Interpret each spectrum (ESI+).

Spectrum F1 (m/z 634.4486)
133.087; 13 <C6H13O3+>
163.112; 5 <C11H15O+>
177.110; 4 <C8H17O4+>
221.140; 5
247.208; 5 <C17H27O+>
291.231; 10 <C19H31O2+>
491.280; 3 <C24H43O10+>
617.426; 17 <C33H61O10+ loss of NH3>
618.429; 7
634.452; 100 <C33H64NO10+ precursor>
-> Composition C33H64NO10+; not identified further. Observed at 6.6 min.

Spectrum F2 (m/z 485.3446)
89.060; 15
121.064; 14 <C8H9O+>
133.085; 41
165.091; 20 <C10H13O2+>
177.112; 24
291.231; 34 <C19H31O2+>
335.259; 12 <C21H35O3+>
359.208; 53 <C18H31O7+>
360.208; 10
485.346; 100 <C27H49O7+ precursor>
-> Ion C27H49O7+, likely [M+H]+ of C27H48O7; structure open. Likely class: Benzene and substituted derivatives. Observed at 6.5 min.
Structure candidates for C27H48O7 [M+H]+, most likely first: CCCCCCCCCc1ccc(OCCOCCOCCOCCOCCOCCO)cc1: 11% | CCCCCCC(C)(C)c1ccc(OCCOCCOCCOCCOCCOCCO)cc1: 11% | something else: 78%

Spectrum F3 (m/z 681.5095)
101.058; 2
133.086; 3
179.112; 2
311.295; 100 <C20H39O2+>
312.297; 20
399.349; 2
443.378; 3
444.383; 2
681.516; 19 <C36H73O11+ precursor>
-> Composition C36H73O11+; not identified further. Likely class: Fatty Acyls. Observed at 8.1 min.

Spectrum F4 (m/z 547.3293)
89.059; 16 <C4H9O2+>
133.087; 33 <C6H13O3+>
134.088; 5
177.113; 34 <C8H17O4+>
219.121; 5 <C10H19O5+>
221.139; 9 <C10H21O5+>
309.194; 4 <C14H29O7+>
327.205; 5 <C14H31O8+>
503.312; 6
547.334; 100 <C24H51O13+ precursor>
-> Composition C24H51O13+; not identified further. Likely class: Organooxygen compounds. Observed at 2.9 min.

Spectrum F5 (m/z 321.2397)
149.135; 18
201.164; 18 <C15H21+>
247.167; 19 <C16H23O2+ loss of C4H10O>
257.225; 76 <C19H29+ loss of CH2O2 + H2O>
273.223; 49 <C19H29O+ loss of CH4O2>
275.237; 74 <C19H31O+ loss of CH2O2>
303.233; 67 <C20H31O2+ loss of H2O>
304.239; 21
319.226; 19
321.243; 100 <C20H33O3+ precursor>
-> Ion C20H33O3+, likely [M+H]+ of C20H32O3; structure open. Observed at 6.2 min.

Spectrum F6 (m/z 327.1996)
89.059; 13 <C4H9O2+>
133.086; 42 <C6H13O3+>
134.092; 2
177.112; 19 <C8H17O4+>
178.115; 2
195.119; 2
221.137; 5 <C10H21O5+>
239.149; 2 <C10H23O6+ loss of C4H8O2>
283.178; 6
327.201; 100 <C14H31O8+ precursor>
-> Composition C14H31O8+; not identified further. Likely class: Organooxygen compounds. Observed at 2.3 min.

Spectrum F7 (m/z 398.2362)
116.072; 12 <C5H10NO2+>
160.097; 14 <C7H14NO3+>
204.122; 29 <C9H18NO4+>
220.156; 6 <C10H22NO4+>
248.148; 52 <C11H22NO5+>
292.175; 25 <C13H26NO6+>
336.203; 5 <C15H30NO7+ loss of C2H6O2>
370.243; 11 <C16H36NO8+ loss of CO>
380.229; 10 <C17H34NO8+ loss of H2O>
398.238; 100 <C17H36NO9+ precursor>
-> Ion C17H36NO9+, likely [M+H]+ of C17H35NO9; structure open. Observed at 2.4 min.
Structure candidates for C17H35NO9 [M+H]+, most likely first: O=CN(CCOCCOCCOCCO)CCOCCOCCOCCO (in silico): 12% | something else: 88%

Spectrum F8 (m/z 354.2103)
116.070; 11 <C5H10NO2+>
160.099; 8
204.123; 46 <C9H18NO4+>
220.154; 6 <C10H22NO4+>
248.149; 37 <C11H22NO5+>
283.176; 8 <C12H27O7+ loss of C3H5NO>
292.174; 7 <C13H26NO6+ loss of C2H6O2>
326.220; 28 <C14H32NO7+ loss of CO>
336.202; 33 <C15H30NO7+ loss of H2O>
354.212; 100 <C15H32NO8+ precursor>
-> Ion C15H32NO8+, likely [M+H]+ of C15H31NO8; structure open. Observed at 2.3 min.

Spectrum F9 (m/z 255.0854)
138.090; 2
149.024; 13 <C8H5O3+>
167.100; 3
193.048; 100 <C10H9O4+ loss of C2H6O2>
194.056; 10
214.102; 3
215.027; 2
237.076; 3
239.153; 2
255.083; 7 <C12H15O6+ precursor>
-> Ion C12H15O6+, likely [M+H]+ of C12H14O6; structure open. Likely class: Benzene and substituted derivatives. Observed at 2.8 min.
Structure candidates for C12H14O6 [M+H]+, most likely first: Bis(2-Hydroxyethyl) terephthalate, O=C(OCCO)c1ccc(C(=O)OCCO)cc1: 31% | bis(2-hydroxyethyl) benzene-1,2-dicarboxylate, O=C(OCCO)c1ccccc1C(=O)OCCO: 16% | something else: 53%

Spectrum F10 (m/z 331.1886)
185.097; 2 <C13H13O+>
189.085; 1
203.107; 18 <C13H15O2+>
204.112; 2
215.107; 2 <C14H15O2+>
227.143; 3 <C16H19O+>
229.122; 2 <C15H17O2+>
285.188; 3 <C19H25O2+ loss of CH2O2>
313.177; 3 <C20H25O3+ loss of H2O>
331.190; 100 <C20H27O4+ precursor>
-> Composition C20H27O4+; not identified further. Observed at 4.4 min.

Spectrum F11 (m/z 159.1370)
81.069; 2 <C6H9+ loss of C3H10O2>
83.090; 2
89.059; 17
97.063; 2 <C6H9O+ loss of C3H10O>
97.991; 2
103.075; 17 <C5H11O2+ loss of C4H8>
117.088; 3
141.126; 2 <C9H17O+ loss of H2O>
142.957; 2
159.138; 100 <C9H19O2+ precursor>
-> Ion C9H19O2+, likely [M+H]+ of C9H18O2; structure open. Observed at 5.1 min.
Structure candidates for C9H18O2 [M+H]+, most likely first: 7-methyloctanoic acid, CC(C)CCCCCC(=O)O: 9% | Perlargonic acid, CCCCCCCCC(=O)O: 6% | 4-Methyl-octanoic Acid, CCCCC(C)CCC(=O)O: 5% | 2-methyloctanoic acid, CCCCCCC(C)C(=O)O: 4% | 6-methyloctanoic acid, CCC(C)CCCCC(=O)O: 4% | something else: 72%

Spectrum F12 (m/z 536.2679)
133.085; 11 <C6H13O3+>
193.049; 100 <C10H9O4+>
194.053; 9
237.076; 49 <C12H13O5+>
238.079; 12
325.128; 9
333.061; 9
519.245; 52 <C24H39O12+ loss of NH3>
520.247; 14
536.269; 46 <C24H42NO12+ precursor>
-> Ion C24H42NO12+, likely [M+NH4]+ of C24H38O12; structure open. Likely class: Benzene and substituted derivatives. Observed at 3.5 min.
Structure candidates for C24H38O12 [M+NH4]+, most likely first: O=C(OCCOCCOCCOCCO)c1ccc(C(=O)OCCOCCOCCOCCO)cc1: 49% | O=C(OCCOCCOCCOCCO)c1ccccc1C(=O)OCCOCCOCCOCCO: 11% | something else: 40%

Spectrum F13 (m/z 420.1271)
149.023; 12 <C8H5O3+>
193.048; 84 <C10H9O4+>
194.049; 9
237.078; 30
341.063; 19 <C18H13O7+ loss of C2H9NO2>
342.071; 10
359.077; 18 <C18H15O8+ loss of C2H7NO>
360.079; 9
385.092; 100 <C20H17O8+ loss of H2O + NH3>
386.093; 21
-> Composition C20H22NO9+; not identified further. Likely class: Benzene and substituted derivatives. Observed at 4.2 min.

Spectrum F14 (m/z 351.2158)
121.100; 23 <C9H13+>
198.137; 19
241.196; 28 <C18H25+>
259.201; 29
287.200; 100 <C19H27O2+ loss of CH2O2 + H2O>
288.200; 15
305.208; 51 <C19H29O3+ loss of CH2O2>
315.195; 21 <C20H27O3+ loss of 2 H2O>
317.206; 21
333.212; 42
-> Composition C20H31O5+; not identified further. Observed at 5.1 min.

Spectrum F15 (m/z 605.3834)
262.165; 25 <C12H24NO5+>
306.191; 52 <C14H28NO6+>
350.217; 61
351.220; 18
394.241; 32
438.266; 32
547.332; 14 <C24H51O13+ loss of C2H6N2>
588.357; 100 <C26H54NO13+ loss of NH3>
589.359; 48
590.351; 15
-> Composition C26H57N2O13+; not identified further. This ion alone may not settle the call. Observed at 2.9 min.

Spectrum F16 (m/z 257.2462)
83.086; 2 <C6H11+>
89.059; 4
97.100; 2 <C7H13+>
103.075; 7 <C5H11O2+>
117.089; 3 <C6H13O2+>
131.107; 3 <C7H15O2+>
177.167; 3
181.157; 3
187.171; 5 <C11H23O2+ loss of C5H10>
257.248; 100 <C16H33O2+ precursor>
-> Composition C16H33O2+; not identified further. Likely class: Fatty Acyls. Observed at 7.7 min.
Structure candidates for C16H32O2 [M+H]+, most likely first: Methyl pentadecanoate, CCCCCCCCCCCCCCC(=O)OC: 46% | something else: 54%

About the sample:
MS platform: maXis
Run type: blank
Data set: skin swabs
Keywords: skin swabs, lesions
